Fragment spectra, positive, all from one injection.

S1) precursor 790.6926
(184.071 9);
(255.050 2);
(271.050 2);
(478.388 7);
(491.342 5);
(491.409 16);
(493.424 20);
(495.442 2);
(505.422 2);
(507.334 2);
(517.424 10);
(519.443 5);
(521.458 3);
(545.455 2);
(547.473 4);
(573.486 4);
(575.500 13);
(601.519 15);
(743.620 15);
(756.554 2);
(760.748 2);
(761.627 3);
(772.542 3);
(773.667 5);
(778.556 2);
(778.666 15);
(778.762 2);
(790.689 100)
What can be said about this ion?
The ion is best explained as C49H92NO6+. Eluted at 582 s.
Fragment ions: 478.388 = C29H52NO4+ | 491.409 = C31H55O4+ | 493.424 = C31H57O4+ | 495.442 = C31H59O4+ | 505.422 = C32H57O4+ | 517.424 = C33H57O4+ | 519.443 = C33H59O4+ | 521.458 = C33H61O4+ | 545.455 = C35H61O4+ | 547.473 = C35H63O4+ | 573.486 = C37H65O4+ | 575.500 = C37H67O4+ | 601.519 = C39H69O4+ | 773.667 = C49H89O6+ (NH3 lost) | 790.689 = C49H92NO6+ (precursor)

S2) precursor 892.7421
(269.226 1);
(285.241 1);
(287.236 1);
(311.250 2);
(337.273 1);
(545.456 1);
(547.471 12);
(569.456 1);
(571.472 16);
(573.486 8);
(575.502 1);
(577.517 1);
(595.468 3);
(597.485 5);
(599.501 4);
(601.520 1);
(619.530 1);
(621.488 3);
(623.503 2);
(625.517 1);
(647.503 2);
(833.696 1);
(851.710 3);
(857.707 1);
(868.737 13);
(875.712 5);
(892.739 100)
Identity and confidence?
Composition C57H98NO6+; not identified further. Likely class: Glycerolipids. (p = 0.99). Eluted at 591 s.
Fragment ions: 337.273 = C21H37O3+ | 545.456 = C35H61O4+ | 547.471 = C35H63O4+ | 571.472 = C37H63O4+ | 573.486 = C37H65O4+ | 575.502 = C37H67O4+ | 577.517 = C37H69O4+ | 595.468 = C39H63O4+ | 597.485 = C39H65O4+ | 599.501 = C39H67O4+ | 601.520 = C39H69O4+ | 619.530 = C39H71O5+ | 621.488 = C41H65O4+ | 623.503 = C41H67O4+ | 625.517 = C41H69O4+ | 647.503 = C43H67O4+ | 833.696 = C55H93O5+ (C2H5NO lost) | 851.710 = C55H95O6+ (C2H3N lost) | 857.707 = C57H93O5+ (H2O + NH3 lost) | 875.712 = C57H95O6+ (NH3 lost) | 892.739 = C57H98NO6+ (precursor)

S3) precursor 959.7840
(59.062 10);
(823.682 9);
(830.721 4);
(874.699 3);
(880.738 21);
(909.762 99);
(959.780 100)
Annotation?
Composition C61H103N2O6+; not identified further. This ion alone may not settle the call. (p = 0.96). Eluted at 596 s.
Fragment ions: 823.682 = C53H91O6+ | 880.738 = C56H98NO6+ (C5H5N lost) | 909.762 = C57H101N2O6+ (C4H2 lost) | 959.780 = C61H103N2O6+ (precursor)

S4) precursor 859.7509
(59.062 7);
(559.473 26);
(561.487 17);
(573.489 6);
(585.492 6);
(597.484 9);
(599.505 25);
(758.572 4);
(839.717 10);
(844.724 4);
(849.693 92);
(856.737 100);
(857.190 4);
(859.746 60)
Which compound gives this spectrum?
Unassigned. Eluted at 598 s.

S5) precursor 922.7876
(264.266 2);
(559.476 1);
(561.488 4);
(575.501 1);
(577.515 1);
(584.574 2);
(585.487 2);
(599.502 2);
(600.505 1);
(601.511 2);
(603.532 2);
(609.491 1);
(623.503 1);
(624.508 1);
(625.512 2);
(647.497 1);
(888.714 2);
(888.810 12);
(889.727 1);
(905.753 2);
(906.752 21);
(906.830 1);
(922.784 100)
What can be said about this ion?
Composition C59H104NO6+; not identified further. Likely class: Glycerolipids. (p = 0.92). Eluted at 598 s.
Fragment ions: 561.488 = C36H65O4+ | 575.501 = C37H67O4+ | 577.515 = C37H69O4+ | 584.574 = C40H74NO+ | 585.487 = C38H65O4+ | 599.502 = C39H67O4+ | 603.532 = C39H71O4+ | 609.491 = C40H65O4+ | 623.503 = C41H67O4+ | 905.753 = C59H101O6+ (NH3 lost) | 906.752 = C58H100NO6+ (CH4 lost) | 922.784 = C59H104NO6+ (precursor)

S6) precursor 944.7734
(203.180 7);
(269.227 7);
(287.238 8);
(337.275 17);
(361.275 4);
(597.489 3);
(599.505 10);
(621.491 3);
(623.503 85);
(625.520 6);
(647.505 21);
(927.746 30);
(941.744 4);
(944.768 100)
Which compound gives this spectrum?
Composition C59H103NNaO6+; not identified further. This ion alone may not settle the call. (p = 0.90). Eluted at 598 s.
Fragment ions: 203.180 = C15H23+ | 269.227 = C20H29+ | 287.238 = C20H31O+ | 337.275 = C21H37O3+ | 361.275 = C23H37O3+ | 927.746 = C59H100NaO6+ (NH3 lost) | 944.768 = C59H103NNaO6+ (precursor)

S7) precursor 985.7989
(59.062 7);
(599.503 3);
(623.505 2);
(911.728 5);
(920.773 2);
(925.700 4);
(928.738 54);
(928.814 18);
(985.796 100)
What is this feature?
Composition C63H105N2O6+; not identified further. This ion alone may not settle the call. (p = 0.97). Eluted at 601 s.
Fragment ions: 911.728 = C59H95N2O5+ (C4H10O lost) | 920.773 = C59H102NO6+ (C4H3N lost) | 928.738 = C60H98NO6+ (C3H7N lost) | 985.796 = C63H105N2O6+ (precursor)

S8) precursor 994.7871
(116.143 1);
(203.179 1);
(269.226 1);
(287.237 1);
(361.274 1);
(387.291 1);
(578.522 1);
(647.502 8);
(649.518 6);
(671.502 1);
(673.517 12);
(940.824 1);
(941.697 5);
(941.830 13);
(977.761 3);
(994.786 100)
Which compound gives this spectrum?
[M+NH4]+ of TG 62:13, C65H100O6 (rule-based lipid annotation). Eluted at 604 s.
Fragment ions: 116.143 = C7H18N+ | 203.179 = C15H23+ | 269.226 = C20H29+ | 287.237 = C20H31O+ | 361.274 = C23H37O3+ | 387.291 = C25H39O3+ | 647.502 = C43H67O4+ | 649.518 = C43H69O4+ | 671.502 = C45H67O4+ | 673.517 = C45H69O4+ | 977.761 = C65H101O6+ (NH3 lost) | 994.786 = C65H104NO6+ (precursor)

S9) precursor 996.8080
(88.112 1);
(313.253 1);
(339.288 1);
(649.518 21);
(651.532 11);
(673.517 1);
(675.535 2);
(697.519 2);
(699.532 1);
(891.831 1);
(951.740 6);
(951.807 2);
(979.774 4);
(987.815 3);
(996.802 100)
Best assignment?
Lipid: TG 62:12 (C65H102O6, [M+NH4]+). Eluted at 614 s.
Fragment ions: 339.288 = C21H39O3+ | 649.518 = C43H69O4+ | 651.532 = C43H71O4+ | 673.517 = C45H69O4+ | 675.535 = C45H71O4+ | 697.519 = C47H69O4+ | 951.740 = C63H99O6+ (C2H7N lost) | 979.774 = C65H103O6+ (NH3 lost) | 996.802 = C65H106NO6+ (precursor)

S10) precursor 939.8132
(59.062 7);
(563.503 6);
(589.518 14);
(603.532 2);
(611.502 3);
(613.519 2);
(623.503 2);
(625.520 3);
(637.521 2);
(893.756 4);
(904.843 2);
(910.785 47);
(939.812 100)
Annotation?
Composition C59H107N2O6+; not identified further. This ion alone may not settle the call. (p = 0.93). Eluted at 621 s.
Fragment ions: 625.520 = C41H69O4+ | 893.756 = C58H101O6+ (CH6N2 lost) | 910.785 = C58H104NO6+ (CH3N lost) | 939.812 = C59H107N2O6+ (precursor)

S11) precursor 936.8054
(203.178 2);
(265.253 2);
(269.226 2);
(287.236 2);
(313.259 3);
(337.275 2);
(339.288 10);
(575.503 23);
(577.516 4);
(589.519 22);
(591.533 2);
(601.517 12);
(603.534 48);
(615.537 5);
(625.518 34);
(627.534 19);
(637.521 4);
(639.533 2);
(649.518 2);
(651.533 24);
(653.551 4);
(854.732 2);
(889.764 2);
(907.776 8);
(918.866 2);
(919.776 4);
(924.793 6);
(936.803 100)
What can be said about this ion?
triacylglycerol; TG 57:7; C60H102O6; [M+NH4]+. Eluted at 624 s.
Fragment ions: 203.178 = C15H23+ | 265.253 = C18H33O+ | 287.236 = C20H31O+ | 337.275 = C21H37O3+ | 339.288 = C21H39O3+ | 575.503 = C37H67O4+ | 577.516 = C37H69O4+ | 589.519 = C38H69O4+ | 591.533 = C38H71O4+ | 601.517 = C39H69O4+ | 603.534 = C39H71O4+ | 625.518 = C41H69O4+ | 627.534 = C41H71O4+ | 637.521 = C42H69O4+ | 639.533 = C42H71O4+ | 649.518 = C43H69O4+ | 651.533 = C43H71O4+ | 653.551 = C43H73O4+ | 854.732 = C58H96NO3+ (C2H10O3 lost) | 889.764 = C59H101O5+ (CH5NO lost) | 907.776 = C59H103O6+ (CH3N lost) | 919.776 = C60H103O6+ (NH3 lost) | 936.803 = C60H106NO6+ (precursor)

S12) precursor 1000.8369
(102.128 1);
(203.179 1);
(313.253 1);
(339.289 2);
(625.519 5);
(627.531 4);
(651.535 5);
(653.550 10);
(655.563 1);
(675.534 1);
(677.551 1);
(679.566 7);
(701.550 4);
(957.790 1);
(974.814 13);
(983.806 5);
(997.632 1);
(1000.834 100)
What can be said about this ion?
Composition C65H110NO6+; not identified further. Likely class: Glycerolipids. (p = 0.94). Eluted at 627 s.
Fragment ions: 203.179 = C15H23+ | 313.253 = C22H33O+ | 339.289 = C21H39O3+ | 625.519 = C41H69O4+ | 627.531 = C41H71O4+ | 651.535 = C43H71O4+ | 653.550 = C43H73O4+ | 655.563 = C43H75O4+ | 675.534 = C45H71O4+ | 677.551 = C45H73O4+ | 679.566 = C45H75O4+ | 701.550 = C47H73O4+ | 957.790 = C63H105O6+ (C2H5N lost) | 974.814 = C63H108NO6+ (C2H2 lost) | 983.806 = C65H107O6+ (NH3 lost) | 1000.834 = C65H110NO6+ (precursor)

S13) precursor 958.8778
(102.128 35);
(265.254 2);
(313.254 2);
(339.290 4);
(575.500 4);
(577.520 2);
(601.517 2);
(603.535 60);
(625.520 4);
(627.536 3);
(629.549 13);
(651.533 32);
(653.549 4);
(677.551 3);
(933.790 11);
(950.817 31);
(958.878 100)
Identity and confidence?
Composition C61H116NO6+; not identified further. Likely class: Glycerolipids. (p = 0.92). Eluted at 630 s.
Fragment ions: 339.290 = C21H39O3+ | 575.500 = C37H67O4+ | 577.520 = C37H69O4+ | 603.535 = C39H71O4+ | 629.549 = C41H73O4+ | 958.878 = C61H116NO6+ (precursor)

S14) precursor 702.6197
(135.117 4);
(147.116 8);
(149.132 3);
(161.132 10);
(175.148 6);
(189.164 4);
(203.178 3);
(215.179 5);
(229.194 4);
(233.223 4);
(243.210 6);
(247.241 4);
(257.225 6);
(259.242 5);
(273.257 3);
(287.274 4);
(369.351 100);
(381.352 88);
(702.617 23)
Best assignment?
[M+NH4]+ of CE 21:5, C48H76O2 (rule-based lipid annotation). Eluted at 633 s.
Fragment ions: 147.116 = C11H15+ | 161.132 = C12H17+ | 175.148 = C13H19+ | 215.179 = C16H23+ | 243.210 = C18H27+ | 257.225 = C19H29+ | 259.242 = C19H31+ | 287.274 = C21H35+ | 369.351 = C27H45+ | 381.352 = C28H45+ | 702.617 = C48H80NO2+ (precursor)

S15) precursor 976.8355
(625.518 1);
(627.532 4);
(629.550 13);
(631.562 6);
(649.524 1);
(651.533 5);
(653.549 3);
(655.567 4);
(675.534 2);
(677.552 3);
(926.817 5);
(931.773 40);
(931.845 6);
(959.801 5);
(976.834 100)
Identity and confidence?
Best ion formula, uncertain: C63H110NO6+. Eluted at 637 s.
Fragment ions: 627.532 = C41H71O4+ | 629.550 = C41H73O4+ | 631.562 = C41H75O4+ | 651.533 = C43H71O4+ | 653.549 = C43H73O4+ | 655.567 = C43H75O4+ | 677.552 = C45H73O4+ | 926.817 = C59H108NO6+ (C4H2 lost) | 931.773 = C61H103O6+ (C2H7N lost) | 959.801 = C63H107O6+ (NH3 lost) | 976.834 = C63H110NO6+ (precursor)

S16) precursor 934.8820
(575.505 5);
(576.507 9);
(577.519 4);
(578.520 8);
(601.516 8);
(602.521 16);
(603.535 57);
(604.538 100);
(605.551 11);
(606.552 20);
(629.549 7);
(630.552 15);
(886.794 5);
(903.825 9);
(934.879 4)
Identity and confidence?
Ion C59H116NO6+, likely [M+NH4]+ of C59H112O6; structure open. Likely class: Glycerolipids. (p = 1.00). Eluted at 642 s.
Fragment ions: 577.519 = C37H69O4+ | 604.538 = C39H72O4+• | 605.551 = C39H73O4+ | 934.879 = C59H116NO6+ (precursor)

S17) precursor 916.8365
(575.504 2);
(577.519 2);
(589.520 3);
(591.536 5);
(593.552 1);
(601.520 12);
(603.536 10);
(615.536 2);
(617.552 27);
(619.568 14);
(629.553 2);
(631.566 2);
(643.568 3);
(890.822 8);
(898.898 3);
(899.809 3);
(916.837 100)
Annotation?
Composition C58H110NO6+; not identified further. Likely class: Glycerolipids. (p = 1.00). Eluted at 650 s.
Fragment ions: 575.504 = C37H67O4+ | 577.519 = C37H69O4+ | 589.520 = C38H69O4+ | 591.536 = C38H71O4+ | 593.552 = C38H73O4+ | 601.520 = C39H69O4+ | 603.536 = C39H71O4+ | 615.536 = C40H71O4+ | 617.552 = C40H73O4+ | 619.568 = C40H75O4+ | 629.553 = C41H73O4+ | 631.566 = C41H75O4+ | 643.568 = C42H75O4+ | 890.822 = C56H108NO6+ (C2H2 lost) | 899.809 = C58H107O6+ (NH3 lost) | 916.837 = C58H110NO6+ (precursor)

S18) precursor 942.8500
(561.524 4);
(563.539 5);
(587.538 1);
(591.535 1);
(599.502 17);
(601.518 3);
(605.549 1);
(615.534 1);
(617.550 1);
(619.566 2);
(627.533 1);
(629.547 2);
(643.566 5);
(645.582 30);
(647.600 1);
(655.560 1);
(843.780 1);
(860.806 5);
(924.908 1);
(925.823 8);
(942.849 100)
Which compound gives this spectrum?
Lipid: TG 57:4 (C60H108O6, [M+NH4]+). Only the total of carbons and double bonds is known. Eluted at 652 s.
Fragment ions: 561.524 = C37H69O3+ | 563.539 = C37H71O3+ | 591.535 = C38H71O4+ | 599.502 = C39H67O4+ | 601.518 = C39H69O4+ | 615.534 = C40H71O4+ | 617.550 = C40H73O4+ | 619.566 = C40H75O4+ | 627.533 = C41H71O4+ | 629.547 = C41H73O4+ | 643.566 = C42H75O4+ | 645.582 = C42H77O4+ | 843.780 = C55H103O5+ (C5H9NO lost) | 860.806 = C55H106NO5+ (C5H6O lost) | 925.823 = C60H109O6+ (NH3 lost) | 942.849 = C60H112NO6+ (precursor)

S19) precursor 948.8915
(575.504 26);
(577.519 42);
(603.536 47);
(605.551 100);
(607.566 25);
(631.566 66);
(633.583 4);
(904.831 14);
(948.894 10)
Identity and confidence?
Ion C60H118NO6+, likely [M+NH4]+ of C60H114O6; structure open. Likely class: Glycerolipids. (p = 0.93). Eluted at 655 s.
Fragment ions: 577.519 = C37H69O4+ | 605.551 = C39H73O4+ | 607.566 = C39H75O4+ | 633.583 = C41H77O4+ | 904.831 = C57H110NO6+ (C3H8 lost) | 948.894 = C60H118NO6+ (precursor)

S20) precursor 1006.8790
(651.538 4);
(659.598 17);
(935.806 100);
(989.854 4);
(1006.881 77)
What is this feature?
Best ion formula, uncertain: C65H116NO6+. Eluted at 657 s.
Fragment ions: 659.598 = C43H79O4+ | 935.806 = C61H107O6+ (C4H9N lost) | 1006.881 = C65H116NO6+ (precursor)

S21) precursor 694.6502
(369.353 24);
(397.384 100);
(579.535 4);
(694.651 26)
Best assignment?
Composition C47H84NO2+; not identified further. Likely class: Steroids and steroid derivatives. (p = 1.00). Eluted at 659 s.
Fragment ions: 369.353 = C27H45+ | 397.384 = C29H49+ | 694.651 = C47H84NO2+ (precursor)

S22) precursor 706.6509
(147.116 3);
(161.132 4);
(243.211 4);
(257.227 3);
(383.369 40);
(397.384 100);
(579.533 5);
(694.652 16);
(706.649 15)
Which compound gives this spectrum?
SE 29:1/19:3, CCC=CCC=CCC=CCCCCCCCCC(=O)OC1CCC2(C)C(=CCC3C2CCC2(C)C(C(C)CCC(CC)C(C)C)CCC32)C1 or a close isomer (C48H80O2, [M+NH4]+). Likely class: Steroids and steroid derivatives. (p = 0.94). Eluted at 659 s.
Structure candidates for C48H80O2 [M+NH4]+, most likely first: CCCCCC=CCC=CCC=CCC=CCCCC(=O)OC1CCC2(C)C(CCC3C2CCC2(C)C(C(C)CCC(C)C(C)C)CCC32)C1 0.19 | SE 29:1/19:3, CCC=CCC=CCC=CCCCCCCCCC(=O)OC1CCC2(C)C(=CCC3C2CCC2(C)C(C(C)CCC(CC)C(C)C)CCC32)C1 0.16 | other 0.65
Fragment ions: 161.132 = C12H17+ | 383.369 = C28H47+ | 397.384 = C29H49+ | 706.649 = C48H84NO2+ (precursor)

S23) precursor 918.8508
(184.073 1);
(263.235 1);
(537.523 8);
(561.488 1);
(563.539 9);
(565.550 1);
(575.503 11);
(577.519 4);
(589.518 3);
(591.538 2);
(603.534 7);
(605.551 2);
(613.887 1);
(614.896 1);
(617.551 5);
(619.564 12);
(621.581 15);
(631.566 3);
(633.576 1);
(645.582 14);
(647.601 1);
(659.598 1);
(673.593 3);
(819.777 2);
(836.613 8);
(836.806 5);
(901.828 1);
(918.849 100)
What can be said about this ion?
Composition C58H112NO6+; not identified further. Likely class: Glycerolipids. (p = 0.98). Eluted at 662 s.
Fragment ions: 263.235 = C18H31O+ | 537.523 = C35H69O3+ | 561.488 = C36H65O4+ | 563.539 = C37H71O3+ | 575.503 = C37H67O4+ | 577.519 = C37H69O4+ | 589.518 = C38H69O4+ | 591.538 = C38H71O4+ | 603.534 = C39H71O4+ | 605.551 = C39H73O4+ | 617.551 = C40H73O4+ | 619.564 = C40H75O4+ | 621.581 = C40H77O4+ | 631.566 = C41H75O4+ | 645.582 = C42H77O4+ | 647.601 = C42H79O4+ | 659.598 = C43H79O4+ | 819.777 = C53H103O5+ (C5H9NO lost) | 836.806 = C53H106NO5+ (C5H6O lost) | 918.849 = C58H112NO6+ (precursor)

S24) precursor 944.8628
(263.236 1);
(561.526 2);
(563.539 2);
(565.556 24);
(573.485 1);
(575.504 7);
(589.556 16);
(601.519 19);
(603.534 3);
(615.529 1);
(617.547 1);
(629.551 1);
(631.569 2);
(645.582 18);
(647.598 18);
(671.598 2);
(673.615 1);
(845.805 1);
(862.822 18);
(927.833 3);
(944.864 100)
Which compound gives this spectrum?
Composition C60H114NO6+; not identified further. Likely class: Glycerolipids. (p = 0.99). Eluted at 665 s.
Fragment ions: 263.236 = C18H31O+ | 561.526 = C37H69O3+ | 563.539 = C37H71O3+ | 565.556 = C37H73O3+ | 573.485 = C37H65O4+ | 575.504 = C37H67O4+ | 589.556 = C39H73O3+ | 601.519 = C39H69O4+ | 603.534 = C39H71O4+ | 617.547 = C40H73O4+ | 629.551 = C41H73O4+ | 631.569 = C41H75O4+ | 645.582 = C42H77O4+ | 647.598 = C42H79O4+ | 671.598 = C44H79O4+ | 673.615 = C44H81O4+ | 845.805 = C59H105O2+ (CH9NO4 lost) | 862.822 = C55H108NO5+ (C5H6O lost) | 927.833 = C60H111O6+ (NH3 lost) | 944.864 = C60H114NO6+ (precursor)

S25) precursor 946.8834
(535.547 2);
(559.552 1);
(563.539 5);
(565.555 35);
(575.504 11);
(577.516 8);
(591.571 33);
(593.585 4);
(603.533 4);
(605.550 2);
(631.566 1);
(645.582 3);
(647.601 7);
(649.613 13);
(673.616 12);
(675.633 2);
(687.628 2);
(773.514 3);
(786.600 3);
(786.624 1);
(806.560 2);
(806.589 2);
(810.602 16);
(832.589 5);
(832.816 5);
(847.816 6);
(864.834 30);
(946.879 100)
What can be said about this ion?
Composition C60H116NO6+; not identified further. Likely class: Glycerolipids. (p = 0.99). Eluted at 678 s.
Fragment ions: 535.547 = C36H71O2+ | 563.539 = C37H71O3+ | 565.555 = C37H73O3+ | 575.504 = C37H67O4+ | 577.516 = C37H69O4+ | 591.571 = C39H75O3+ | 593.585 = C39H77O3+ | 603.533 = C39H71O4+ | 605.550 = C39H73O4+ | 645.582 = C42H77O4+ | 647.601 = C42H79O4+ | 649.613 = C42H81O4+ | 673.616 = C44H81O4+ | 675.633 = C44H83O4+ | 687.628 = C45H83O4+ | 832.816 = C54H106NO4+ | 847.816 = C55H107O5+ (C5H9NO lost) | 864.834 = C55H110NO5+ (C5H6O lost) | 946.879 = C60H116NO6+ (precursor)

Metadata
Sample origin: Mus musculus
Study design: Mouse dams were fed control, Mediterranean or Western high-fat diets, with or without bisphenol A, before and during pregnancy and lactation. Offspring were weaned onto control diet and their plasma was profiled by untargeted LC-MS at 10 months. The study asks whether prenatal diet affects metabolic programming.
Material: plasma
Time: 10 months
Treatment: maternal control diet plus BPA
Dataset: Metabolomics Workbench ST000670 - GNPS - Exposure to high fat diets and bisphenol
Tags: Metabolomics Workbench, ST000670, MS analysis
